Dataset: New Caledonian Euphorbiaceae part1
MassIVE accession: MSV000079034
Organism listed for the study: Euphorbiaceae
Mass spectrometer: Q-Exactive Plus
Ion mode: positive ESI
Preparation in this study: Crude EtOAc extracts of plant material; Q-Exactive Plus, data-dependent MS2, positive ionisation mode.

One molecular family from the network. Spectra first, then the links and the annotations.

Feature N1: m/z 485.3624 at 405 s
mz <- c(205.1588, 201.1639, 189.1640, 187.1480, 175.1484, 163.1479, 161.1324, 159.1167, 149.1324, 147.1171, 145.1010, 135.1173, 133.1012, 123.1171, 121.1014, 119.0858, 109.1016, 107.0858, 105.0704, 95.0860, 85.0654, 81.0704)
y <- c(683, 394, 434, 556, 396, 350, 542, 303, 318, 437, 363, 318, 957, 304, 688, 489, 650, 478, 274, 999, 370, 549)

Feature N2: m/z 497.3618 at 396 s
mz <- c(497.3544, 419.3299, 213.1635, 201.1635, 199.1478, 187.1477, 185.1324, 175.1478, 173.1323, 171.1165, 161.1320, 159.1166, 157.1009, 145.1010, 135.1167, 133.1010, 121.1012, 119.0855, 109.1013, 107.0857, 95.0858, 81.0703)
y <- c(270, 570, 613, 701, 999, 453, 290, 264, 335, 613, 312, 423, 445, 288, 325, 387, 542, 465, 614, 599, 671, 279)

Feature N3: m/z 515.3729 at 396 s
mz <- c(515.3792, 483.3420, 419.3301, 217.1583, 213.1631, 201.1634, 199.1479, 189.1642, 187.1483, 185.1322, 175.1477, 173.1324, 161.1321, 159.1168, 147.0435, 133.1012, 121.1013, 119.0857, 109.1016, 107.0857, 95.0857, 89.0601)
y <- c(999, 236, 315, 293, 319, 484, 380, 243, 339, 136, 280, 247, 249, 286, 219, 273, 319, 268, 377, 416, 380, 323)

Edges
N2 = N1 +C (11.9994)
N3 = N2 +H2O (18.0111)

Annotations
N1: Level 3: C31H48O4 | [M+H]+ | Methyl glycyrrhetinate or isomer | COC(=O)C1(C)CCC2(C)CCC3(C)C(=CC(=O)C4C5(C)CCC(O)C(C)(C)C5CCC43C)C2C1 The isomer COC(=O)C1(C)CCC2(C)CCC3(C)C(=C2C1)CC(=O)C1C2(C)CCC(O)C(C)(C)C2CCC13C fits about as well.
N2: Fragments: 201.1635 C15H21+, 199.1478 C15H19+, 109.1013 C8H13+, 95.0858 C7H11+. [M+H-H2O]+, C32H50O5, CC(=O)OC(CC(C)C1=C2CC(O)C3C4(C)CCC(=O)C(C)(C)C4CCC3(C)C2(C)CC1)C1OC1(C)C, Alisol B 23-acetate [level 2]. (Prenol lipids)
N3: C32H50O5, [M+H]+: Alisol B 23-acetate or an isomer (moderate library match). CC(=O)OC(CC(C)C1=C2CC(O)C3C4(C)CCC(=O)C(C)(C)C4CCC3(C)C2(C)CC1)C1OC1(C)C Alternative with the same formula: 3-O-Acetyl-16alpha-hydroxytrametenolic acid (CC(=O)OC1CCC2(C)C3=C(CCC2C1(C)C)C1(C)CC(O)C(C(CCC=C(C)C)C(=O)O)C1(C)CC3). Compound class: Lipids and lipid-like molecules > Prenol lipids.
